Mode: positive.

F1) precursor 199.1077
72.0808;5 "C4H10N+ (C5H5NO3 lost)"
74.0964;14 "C4H12N+ (C5H3NO3 lost)"
100.0757;5 "C5H10NO+ (C4H5NO2 lost)"
135.0918;3 "C8H11N2+ (CH2O2 + H2O lost)"
139.0863;3 "C7H11N2O+ (C2H4O2 lost)"
151.0867;8 "C8H11N2O+ (CH4O2 lost)"
163.0865;39 "C9H11N2O+ (2 H2O lost)"
171.0875;4
181.0971;60 "C9H13N2O2+ (H2O lost)"
199.1077;100 "precursor"
Ion formula C9H15N2O3+; adduct and structure open. Likely class: Diazines. Estimated probability 1.00. It comes off at 7.1 min.

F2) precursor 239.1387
58.0654;15 "C3H8N+ (C9H11NO3 lost)"
101.0598;4 "C5H9O2+ (C7H10N2O lost)"
102.0914;59 "C5H12NO+ (C7H7NO2 lost)"
139.0866;11 "C7H11N2O+ (C5H8O2 lost)"
150.0550;5 "C8H8NO2+ (C4H11NO lost)"
194.0813;4 "C10H12NO3+ (C2H7N lost)"
239.1386;100 "precursor"
Best ion formula, uncertain: C12H19N2O3+. Another ion of the same compound would help confirm this. Estimated probability 0.83. It comes off at 7.1 min.

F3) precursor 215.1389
70.0652;6 "C4H8N+ pyrrolinium (proline/pyrrolidine immonium)"
72.0808;44 "C4H10N+ valine immonium"
84.0808;6 "C5H10N+ (C5H9NO3 lost)"
112.1122;5
116.0706;100 "C5H10NO2+ (*N1CCCC1C(=O)O)"
126.0913;14
169.0608;6
215.1390;100 "precursor"
[M+H]+, C10H18N2O3, CC(C)C(N)C(=O)N1CCCC1C(=O)O, Valylproline [level 2]. (Organic acids and derivatives > Carboxylic acids and derivatives). It comes off at 7.2 min.

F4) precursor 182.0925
94.0651;4 "C6H8N+ (C2H4N2O2 lost)"
116.9661;2
136.0756;2
136.0866;10 "C7H10N3+ (CH2O2 lost)"
139.9822;4
154.0497;3
154.0974;23 "C7H12N3O+ (CO lost)"
164.0700;1
182.0922;100 "precursor"
Likely formula C8H11N3O2 ([M+H]+, ion C8H12N3O2+). Estimated probability 0.95. It comes off at 7.2 min.

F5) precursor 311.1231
84.0443;23 "C4H6NO+"
102.0547;9 "C4H8NO2+ (*C(N)CCC(=O)O)"
136.0757;50 "C8H10NO+ tyrosine immonium"
153.0658;5 "C7H9N2O2+ (C7H10O4 lost)"
165.0546;20 "C9H9O3+ (*C(Cc1ccc(O)cc1)C(=O)O)"
182.0812;98 "C9H12NO3+ (C5H7NO3 lost)"
247.1075;100 "C13H15N2O3+ (CH2O2 + H2O lost)"
275.1028;6
293.1131;61 "C14H17N2O5+ (H2O lost)"
311.1252;10 "precursor"
[M+H]+, C14H18N2O6, NC(CCC(=O)O)C(O)=NC(Cc1ccc(O)cc1)C(=O)O, alpha-Glutamyl-Tyrosine [level 2]. Compound class: Carboxylic acids and derivatives. It comes off at 7.2 min.

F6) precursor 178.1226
58.0654;9 "C3H8N+ (C8H8O lost)"
59.0731;1
79.0542;1 "C6H7+ (C5H9NO lost)"
84.0805;1 "C5H10N+ (C6H6O lost)"
88.0215;4
91.0541;3 "C7H7+ (C4H9NO lost)"
106.0651;2 "C7H8N+ (C4H8O lost)"
119.0492;18 "C8H7O+ (C3H9N lost)"
134.0712;1
178.1225;100 "precursor"
Ion formula C11H16NO+; adduct and structure open. Estimated probability 1.00. It comes off at 7.2 min.
Possible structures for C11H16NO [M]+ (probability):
- (3-formylphenyl)methyl-trimethylazanium, C[N+](C)(C)Cc1cccc(C=O)c1: 34%
- (2-formylphenyl)methyl-trimethylazanium, C[N+](C)(C)Cc1ccccc1C=O: 27%
- trimethyl(phenacyl)azanium, C[N+](C)(C)CC(=O)c1ccccc1: 16%
- (4-formylphenyl)methyl-trimethylazanium, C[N+](C)(C)Cc1ccc(C=O)cc1: 4%
- other: 19%

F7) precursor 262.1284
128.1070;14
174.1127;14
198.1123;9 "C10H16NO3+ (CH2O2 + H2O lost)"
216.1229;100 "C10H18NO4+ (CH2O2 lost)"
244.0811;6
244.1179;9 "C11H18NO5+ (H2O lost)"
262.1287;35 "precursor"
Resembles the [M+H]+ spectrum of a known compound (CCC(C)C(NCC(O)C(O)C(O)CO)C(=O)O, m/z 266.1598); the precursor differs by -H4. That gives C11H19NO6 ([M+H]+). Probably four fewer hydrogens (two more double bonds or rings); the site is not known. The formula is firmer than the structure. It comes off at 7.2 min.

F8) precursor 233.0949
59.0606;13 "C2H7N2+ (C7H10O3S lost)"
90.0373;4 "C3H8NS+ (C6H9NO3 lost)"
98.0600;7 "C5H8NO+ (C4H9NO2S lost)"
115.0865;31 "C5H11N2O+ (C4H6O2S lost)"
119.0161;64 "C4H7O2S+ (C5H10N2O lost)"
136.0428;6 "C4H10NO2S+ (C5H7NO lost)"
177.0690;11 "C6H13N2O2S+ (C3H4O lost)"
188.0743;3 "C8H14NO2S+ (CH3NO lost)"
215.0882;9
233.0959;100 "precursor"
Best ion formula, uncertain: C9H17N2O3S+. Estimated probability 0.51. It comes off at 7.2 min.

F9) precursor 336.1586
74.0235;9 "C2H4NO2+"
75.0263;9 "C3H7S+"
136.0752;4 "C8H10NO+"
143.1180;27 "C7H15N2O+ (C6H11NO4S lost)"
149.0265;6 "C5H9O3S+ (C8H17N3O2 lost)"
166.0533;100 "C5H12NO3S+ (C8H14N2O2 lost)"
171.1131;5 "C8H15N2O2+ (C5H11NO3S lost)"
Likely formula C13H25N3O5S ([M+H]+, ion C13H26N3O5S+). Estimated probability 0.99. It comes off at 7.2 min.
Possible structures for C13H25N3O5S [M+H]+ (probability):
- CC(C)CC(NC(=O)CN)C(=O)NC(CCS(C)=O)C(=O)O (in silico): 5%
- CCC(C)C(NC(=O)CN)C(=O)NC(CCS(C)=O)C(=O)O (in silico): 5%
- other: 90%

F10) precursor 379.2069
100.0756;7 "C5H10NO+"
101.0598;2 "C5H9O2+"
117.0546;5 "C5H9O3+"
118.0862;21 "C5H12NO2+"
144.1016;2 "C7H14NO2+"
216.1229;10 "C10H18NO4+ (C6H13NO4 lost)"
234.1333;43 "C10H20NO5+ (C6H11NO3 lost)"
244.1178;15 "C11H18NO5+ (C5H13NO3 lost)"
379.2070;100 "precursor"
Likely formula C16H30N2O8 ([M+H]+, ion C16H31N2O8+). Estimated probability 0.86. It comes off at 7.2 min.

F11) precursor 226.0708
101.0598;6 "C5H9O2+ (C5H3NO3 lost)"
126.0548;11 "C6H8NO2+ (C4H4O3 lost)"
152.0707;44 "C8H10NO2+ (C2H2O3 lost)"
162.0549;6 "C9H8NO2+ (CH2O2 + H2O lost)"
180.0655;91 "C9H10NO3+ (CH2O2 lost)"
198.0760;100 "C9H12NO4+ (CO lost)"
208.0600;8 "C10H10NO4+ (H2O lost)"
208.0957;6
209.0443;36 "C10H9O5+ (NH3 lost)"
226.0716;52 "precursor"
Ion formula C10H12NO5+; adduct and structure open. Estimated probability 1.00. It comes off at 7.2 min.

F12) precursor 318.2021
72.0808;74 "C4H10N+"
86.0964;6 "C5H12N+"
120.0656;6 "C4H10NO3+ (C10H18N2O2 lost)"
157.1334;6 "C8H17N2O+ (C6H11NO4 lost)"
171.1492;100 "C9H19N2O+ (C5H9NO4 lost)"
199.1441;47 "C10H19N2O2+ (C4H9NO3 lost)"
201.1236;9 "C9H17N2O3+ (C5H11NO2 lost)"
219.1340;9 "C9H19N2O4+ (C5H9NO lost)"
300.1915;7 "C14H26N3O4+ (H2O lost)"
Likely formula C14H27N3O5 ([M+H]+, ion C14H28N3O5+). Estimated probability 0.95. It comes off at 7.2 min.

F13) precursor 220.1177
84.0807;10 "C5H10N+ (C4H8O5 lost)"
85.0648;10 "C5H9O+ (C4H9NO4 lost)"
112.0755;15 "C6H10NO+ (C3H8O4 lost)"
156.1019;89 "C8H14NO2+ (CH2O2 + H2O lost)"
174.1124;80 "C8H16NO3+ (CH2O2 lost)"
184.0971;19 "C9H14NO3+ (2 H2O lost)"
192.1227;15 "C8H18NO4+ (CO lost)"
202.0168;12
202.1075;100 "C9H16NO4+ (H2O lost)"
220.1172;16 "precursor"
Likely formula C9H17NO5 ([M+H]+, ion C9H18NO5+). Estimated probability 0.95. It comes off at 7.2 min.

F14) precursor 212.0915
83.0491;2 "C5H7O+ (C5H7NO3 lost)"
87.0440;25 "C4H7O2+ (C6H7NO2 lost)"
101.0597;5 "C5H9O2+ (C5H5NO2 lost)"
112.0393;10 "C5H6NO2+ (C5H8O2 lost)"
126.0549;29 "C6H8NO2+ (C4H6O2 lost)"
166.0861;15 "C9H12NO2+ (CH2O2 lost)"
166.1230;2
184.0966;3 "C9H14NO3+ (CO lost)"
194.0813;7 "C10H12NO3+ (H2O lost)"
212.0913;100 "precursor"
Likely formula C10H13NO4 ([M+H]+, ion C10H14NO4+). Estimated probability 0.83. It comes off at 7.2 min.

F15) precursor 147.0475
55.0545;25 "C4H7+ (C2H4O2S lost)"
65.0057;7 "CH5OS+ (C5H6O lost)"
119.0525;100 "C5H11OS+ (CO lost)"
147.0473;24 "precursor"
Ion formula C6H11O2S+; adduct and structure open. Estimated probability 0.99. It comes off at 7.3 min.

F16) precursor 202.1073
98.0599;9 "C5H8NO+ (C4H8O3 lost)"
101.0596;9 "C5H9O2+ (C4H7NO2 lost)"
102.0549;9 "C4H8NO2+ (C5H8O2 lost)"
112.0758;10 "C6H10NO+ (C3H6O3 lost)"
124.0760;6 "C7H10NO+ (C2H6O3 lost)"
130.0864;6 "C6H12NO2+ (C3H4O2 lost)"
155.0901;10
156.1017;23 "C8H14NO2+ (CH2O2 lost)"
184.0976;23 "C9H14NO3+ (H2O lost)"
202.1072;100 "precursor"
Ion formula C9H16NO4+; adduct and structure open. Estimated probability 0.99. It comes off at 7.3 min.

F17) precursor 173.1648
71.0491;6 "C4H7O+ (C5H14N2 lost)"
86.0963;96 "C5H12N+ (C4H9NO lost)"
100.0756;9 "C5H10NO+ (C4H11N lost)"
103.1229;11 "C5H15N2+ (C4H6O lost)"
114.0913;16 "C6H12NO+ (C3H9N lost)"
131.1179;11 "C6H15N2O+ (C3H6 lost)"
156.1383;65 "C9H18NO+ (NH3 lost)"
173.1648;100 "precursor"
Likely formula C9H20N2O ([M+H]+, ion C9H21N2O+). Likely class: Carboximidic acids and derivatives. Estimated probability 0.98. It comes off at 7.3 min.
Possible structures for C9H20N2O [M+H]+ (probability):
- N-(5-aminopentyl)butanamide, CCCC(=O)NCCCCCN (in silico): 11%
- N-(5-aminopentyl)-2-methylpropanamide, CC(C)C(=O)NCCCCCN: 5%
- other: 84%

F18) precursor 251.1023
99.0552;8 "C4H7N2O+ (C8H8O3 lost)"
107.0491;16 "C7H7O+ (C5H8N2O3 lost)"
136.0757;6 "C8H10NO+ (C4H5NO3 lost)"
145.0607;100 "C5H9N2O3+ (C7H6O lost)"
223.1075;6 "C11H15N2O3+ (CO lost)"
251.1024;94 "precursor"
Ion formula C12H15N2O4+; adduct and structure open. Estimated probability 1.00. It comes off at 7.3 min.

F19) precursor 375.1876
86.0962;18 "C5H12N+"
146.0923;15 "C5H12N3O2+"
148.0601;6 "C5H10NO4+"
155.1180;5 "C8H15N2O+"
183.1131;7 "C9H15N2O2+ (C6H12N2O5 lost)"
200.1393;91 "C9H18N3O2+ (C6H9NO5 lost)"
228.1339;18 "C10H18N3O3+ (C5H9NO4 lost)"
261.1436;5 "C11H21N2O5+ (C4H6N2O2 lost)"
341.1361;5
375.1863;100 "precursor"
Likely formula C15H26N4O7 ([M+H]+, ion C15H27N4O7+). Estimated probability 0.95. It comes off at 7.3 min.

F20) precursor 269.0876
99.0440;13 "C5H7O2+ (C5H6N4O3 lost)"
100.0755;9 "C5H10NO+ (C5H3N3O4 lost)"
117.0545;13 "C5H9O3+ (C5H4N4O2 lost)"
126.0913;14 "C7H12NO+ (C3HN3O4 lost)"
152.0705;18 "C8H10NO2+ (C2H3N3O3 lost)"
153.0405;100 "C5H5N4O2+ (C5H8O3 lost)"
169.0970;23 "C8H13N2O2+ (C2N2O3 lost)"
211.1076;48
251.1024;16
251.1387;49
Likely formula C10H12N4O5 ([M+H]+, ion C10H13N4O5+). Estimated probability 0.95. It comes off at 7.3 min.

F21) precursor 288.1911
72.0807;78 "C4H10N+"
171.1490;100 "C9H19N2O+ (C4H7NO3 lost)"
175.1188;4
189.1231;20 "C8H17N2O3+ (C5H9NO lost)"
198.0878;8
199.1440;41 "C10H19N2O2+ (C3H7NO2 lost)"
Likely formula C13H25N3O4 ([M+H]+, ion C13H26N3O4+). Estimated probability 0.96. It comes off at 7.3 min.
Possible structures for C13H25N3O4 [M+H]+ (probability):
- Val-Val-Ala, CC(NC(=O)C(NC(=O)C(N)C(C)C)C(C)C)C(=O)O: 27%
- Val-Ala-Val, CC(NC(=O)C(N)C(C)C)C(=O)NC(C(=O)O)C(C)C: 7%
- other: 66%

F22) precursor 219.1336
60.0446;76 "C2H6NO+ (C7H13NO3 lost)"
86.0963;45 "C5H12N+ (C4H7NO4 lost)"
87.0553;5 "C3H7N2O+ (C6H12O3 lost)"
132.1018;100 "C6H14NO2+ (C3H5NO2 lost)"
173.1284;100 "C8H17N2O2+ (CH2O2 lost)"
201.1232;12 "C9H17N2O3+ (H2O lost)"
219.1331;31 "precursor"
Neutral formula C9H18N2O4 ([M+H]+); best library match Serylleucine, SMILES C(CC(C)C)(NC(=O)C(N)CO)C(=O)O. Regioisomers cannot be ruled out by MS2. It comes off at 7.3 min.

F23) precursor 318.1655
72.0808;9 "C4H10N+"
86.0963;71 "C5H12N+"
143.1178;100 "C7H15N2O+ (C6H9NO5 lost)"
148.0603;44 "C5H10NO4+ (C8H14N2O2 lost)"
157.1335;87 "C8H17N2O+ (C5H7NO5 lost)"
171.1126;23 "C8H15N2O2+ (C5H9NO4 lost)"
185.1286;31 "C9H17N2O2+ (C4H7NO4 lost)"
185.1645;25 "C10H21N2O+ (C3H3NO5 lost)"
197.1284;11 "C10H17N2O2+ (C3H7NO4 lost)"
213.1594;9 "C11H21N2O2+ (C2H3NO4 lost)"
Likely formula C13H23N3O6 ([M+H]+, ion C13H24N3O6+). Estimated probability 0.97. It comes off at 7.3 min.

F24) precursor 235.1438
55.0545;3 "C4H7+ (C9H12N2O2 lost)"
70.0652;1 "C4H8N+ (C9H11NO2 lost)"
83.0490;2 "C5H7O+ (C8H12N2O lost)"
101.0596;14 "C5H9O2+ (C8H10N2 lost)"
135.0916;25 "C8H11N2+ (C5H8O2 lost)"
189.1025;1 "C11H13N2O+ (C2H6O lost)"
235.1440;100 "precursor"
Ion formula C13H19N2O2+; adduct and structure open. Estimated probability 0.94. It comes off at 7.3 min.

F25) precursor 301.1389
116.0705;19 "C5H10NO2+ (C8H11NO4 lost)"
128.0705;31 "C6H10NO2+ (C7H11NO4 lost)"
140.0705;15 "C7H10NO2+ (C6H11NO4 lost)"
158.0811;7 "C7H12NO3+ (C6H9NO3 lost)"
227.1022;24 "C10H15N2O4+ (C3H6O2 lost)"
239.1024;14 "C11H15N2O4+ (C2H6O2 lost)"
265.1181;4 "C13H17N2O4+ (2 H2O lost)"
283.1284;100 "C13H19N2O5+ (H2O lost)"
301.1394;25 "precursor"
Likely formula C13H20N2O6 ([M+H]+, ion C13H21N2O6+). Likely class: Carboxylic acids and derivatives. Estimated probability 0.76. It comes off at 7.4 min.
Possible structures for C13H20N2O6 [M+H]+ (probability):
- O=C(O)C1CCCN1C(=O)C1CCC(=O)N1CC(O)CO (in silico): 12%
- other: 88%

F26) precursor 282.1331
100.0756;6 "C5H10NO+ (C9H10O4 lost)"
101.0597;20 "C5H9O2+ (C9H11NO3 lost)"
118.0862;100 "C5H12NO2+ (C9H8O3 lost)"
123.0440;21 "C7H7O2+ (C7H13NO3 lost)"
165.0546;42 "C9H9O3+ (C5H11NO2 lost)"
238.1071;7 "C12H16NO4+ (C2H4O lost)"
282.1353;12 "precursor"
Best ion formula, uncertain: C14H20NO5+. Estimated probability 0.64. It comes off at 7.4 min.

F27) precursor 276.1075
98.0599;4 "C5H8NO+ (C6H10O6 lost)"
126.0549;24 "C6H8NO2+ (C5H10O5 lost)"
138.0550;100 "C7H8NO2+ (C4H10O5 lost)"
144.0655;23 "C6H10NO3+ (C5H8O4 lost)"
168.0654;28 "C8H10NO3+ (C3H8O4 lost)"
186.0760;19 "C8H12NO4+ (C3H6O3 lost)"
230.0920;5
Ion formula C11H18NO7+; adduct and structure open. Likely class: Organooxygen compounds. Estimated probability 1.00. It comes off at 7.4 min.

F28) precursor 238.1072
120.0808;7 "C8H10N+ (C4H6O4 lost)"
144.0808;5 "C10H10N+ (C2H6O4 lost)"
162.0914;6
174.0913;7 "C11H12NO+ (CH2O2 + H2O lost)"
192.1018;100 "C11H14NO2+ (CH2O2 lost)"
195.1128;19
208.0969;5
220.0959;7 "C12H14NO3+ (H2O lost)"
238.1073;28 "precursor"
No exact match. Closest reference: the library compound, O=C(O)C(Cc1ccccc1)NCC(O)CO ([M+H]+ 240.1230), shifted by -2.0157 (-H2). That gives C12H15NO4 ([M+H]+). Reads as two fewer hydrogens (one more ring or double bond). The scaffold is a hypothesis. It comes off at 7.4 min.

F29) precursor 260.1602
83.0602;11 "C4H7N2+ (C7H15NO4 lost)"
84.0434;12 "C4H6NO+ (C7H16N2O3 lost)"
86.0954;18
132.1019;21 "C6H14NO2+ (C5H8N2O2 lost)"
157.1337;8 "C8H17N2O+ (C3H5NO3 lost)"
196.1459;10
197.1284;69 "C10H17N2O2+ (CH5NO2 lost)"
214.1432;17
242.1503;100 "C11H20N3O3+ (H2O lost)"
243.1337;43 "C11H19N2O4+ (NH3 lost)"
Likely formula C11H21N3O4 ([M+H]+, ion C11H22N3O4+). Likely class: Carboxylic acids and derivatives. Estimated probability 0.97. It comes off at 7.4 min.
Possible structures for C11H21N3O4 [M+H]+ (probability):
- Gln-Ile, CCC(C)C(NC(=O)C(N)CCC(N)=O)C(=O)O: 10%
- Gln-Leu, CC(C)CC(NC(=O)C(N)CCC(N)=O)C(=O)O: 6%
- other: 84%

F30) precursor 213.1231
177.1022;39 "C10H13N2O+ (2 H2O lost)"
185.1037;7
195.1128;83 "C10H15N2O2+ (H2O lost)"
213.1232;100 "precursor"
Likely formula C10H16N2O3 ([M+H]+, ion C10H17N2O3+). Likely class: Diazines. Estimated probability 0.99. It comes off at 7.4 min.
Possible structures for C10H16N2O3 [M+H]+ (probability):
- OCCc1cnc(CCO)c(CCO)n1 (in silico): 15%
- CC(O)c1nc(CCO)cnc1CCO (in silico): 3%
- other: 82%

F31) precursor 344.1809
70.0651;14 "C4H8N+"
72.0808;41 "C4H10N+"
102.0550;8 "C4H8NO2+"
116.0706;100 "C5H10NO2+"
118.0860;9 "C5H12NO2+"
201.1233;60 "C9H17N2O3+ (C6H9NO3 lost)"
209.0917;8 "C10H13N2O3+ (C5H13NO3 lost)"
227.1019;14 "C10H15N2O4+ (C5H11NO2 lost)"
229.1182;47 "C10H17N2O4+ (C5H9NO2 lost)"
326.1710;5 "C15H24N3O5+ (H2O lost)"
Likely formula C15H25N3O6 ([M+H]+, ion C15H26N3O6+). Likely class: Carboxylic acids and derivatives. Estimated probability 0.99. It comes off at 7.4 min.
Possible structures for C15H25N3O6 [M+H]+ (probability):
- Val-Glu-Pro, CC(C)C(N)C(=O)NC(CCC(=O)O)C(=O)N1CCCC1C(=O)O: 38%
- Glu-Val-Pro, CC(C)C(NC(=O)C(N)CCC(=O)O)C(=O)N1CCCC1C(=O)O: 11%
- other: 51%

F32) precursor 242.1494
83.0603;35 "C4H7N2+ (C7H13NO3 lost)"
86.0600;3 "C4H8NO+ (C7H12N2O2 lost)"
129.0657;3 "C5H9N2O2+ (C6H11NO lost)"
196.0601;2
196.1445;26 "C10H18N3O+ (CH2O2 lost)"
224.0918;2
242.1498;100 "precursor"
Ion formula C11H20N3O3+; adduct and structure open. Estimated probability 0.99. It comes off at 7.5 min.

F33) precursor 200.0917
86.0963;3 "C5H12N+ (C4H2O4 lost)"
121.0648;3 "C8H9O+ (CH5NO3 lost)"
122.0600;14 "C7H8NO+ (C2H6O3 lost)"
136.0758;16 "C8H10NO+ (CH2O2 + H2O lost)"
139.0752;2 "C8H11O2+ (CH3NO2 lost)"
140.0706;48 "C7H10NO2+ (C2H4O2 lost)"
154.0862;25 "C8H12NO2+ (CH2O2 lost)"
164.0706;6 "C9H10NO2+ (2 H2O lost)"
182.0812;50 "C9H12NO3+ (H2O lost)"
200.0916;100 "precursor"
Ion formula C9H14NO4+; adduct and structure open. Estimated probability 1.00. It comes off at 7.5 min.

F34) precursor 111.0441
55.0182;100 "C3H3O+ (C3H4O lost)"
55.0545;24 "C4H7+ (C2O2 lost)"
65.0387;9 "C5H5+ (CH2O2 lost)"
67.0543;17 "C5H7+ (CO2 lost)"
83.0491;99 "C5H7O+ (CO lost)"
88.0042;5
93.0336;5 "C6H5O+ (H2O lost)"
97.0095;4
111.0440;44 "precursor"
Ion formula C6H7O2+; adduct and structure open. Estimated probability 1.00. It comes off at 7.5 min.

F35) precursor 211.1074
126.0913;8 "C7H12NO+ (C3H3NO2 lost)"
133.0756;5 "C8H9N2+ (C2H6O3 lost)"
147.0914;12 "C9H11N2+ (CH2O2 + H2O lost)"
151.0863;5 "C8H11N2O+ (C2H4O2 lost)"
163.0865;9 "C9H11N2O+ (CH4O2 lost)"
165.1015;6 "C9H13N2O+ (CH2O2 lost)"
165.1114;4
175.0866;19 "C10H11N2O+ (2 H2O lost)"
193.0971;48 "C10H13N2O2+ (H2O lost)"
211.1073;100 "precursor"
Likely formula C10H14N2O3 ([M+H]+, ion C10H15N2O3+). Estimated probability 0.87. It comes off at 7.5 min.

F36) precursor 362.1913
74.0600;12 "C3H8NO+"
86.0963;28
102.0549;19 "C4H8NO2+"
120.0654;78 "C4H10NO3+"
197.1283;44 "C10H17N2O2+ (C5H11NO5 lost)"
215.1389;100 "C10H19N2O3+ (C5H9NO4 lost)"
225.1232;15
243.1340;25 "C11H19N2O4+ (C4H9NO3 lost)"
326.1705;40 "C15H24N3O5+ (2 H2O lost)"
344.1787;5
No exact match. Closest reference: Glu-Thr, CC(O)C(N=C(O)C(N)CCC(=O)O)C(=O)O ([M+H]+ 249.1081), shifted by +113.0841 (+C6H11NO). That gives C15H27N3O7 ([M+H]+). The link is tentative. It comes off at 7.5 min.

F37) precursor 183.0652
67.0543;12
91.0542;10
93.0698;8 "C7H9+ (C2H2O4 lost)"
95.0491;22 "C6H7O+ (C3H4O3 lost)"
109.0648;32 "C7H9O+ (C2H2O3 lost)"
123.0440;40 "C7H7O2+ (C2H4O2 lost)"
137.0598;100 "C8H9O2+ (CH2O2 lost)"
155.0702;9 "C8H11O3+ (CO lost)"
165.0545;77 "C9H9O3+ (H2O lost)"
183.0646;77 "precursor"
Level 3: related to the [M+H-H2O]+ ion of 3,4-dihydroxyphenylglycol, OCC(O)c1ccc(O)c(O)c1, with +CH2O (+30.0106 Da). That gives C9H11O4+. The formula is firmer than the structure. It comes off at 7.5 min.

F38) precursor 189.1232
75.0553;21 "C2H7N2O+ (C6H10O2 lost)"
86.0963;76 "C5H12N+ (C3H5NO3 lost)"
132.1018;70 "C6H14NO2+ (C2H3NO lost)"
143.1178;100 "C7H15N2O+ (CH2O2 lost)"
189.1235;7 "precursor"
Likely formula C8H16N2O3 ([M+H]+, ion C8H17N2O3+). Likely class: Carboxylic acids and derivatives. Estimated probability 0.97. It comes off at 7.5 min.
Possible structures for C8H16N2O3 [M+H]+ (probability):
- Gly-Ile, CCC(C)C(NC(=O)CN)C(=O)O: 15%
- Gly-Leu, CC(C)CC(NC(=O)CN)C(=O)O: 12%
- other: 73%

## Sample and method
Species: Homo sapiens
Extract: wet
Method: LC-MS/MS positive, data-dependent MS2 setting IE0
Treatment: vegan diet
Material: stool
Title: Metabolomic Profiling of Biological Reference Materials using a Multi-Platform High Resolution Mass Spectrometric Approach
Keywords: Metabolomics, Biofluid
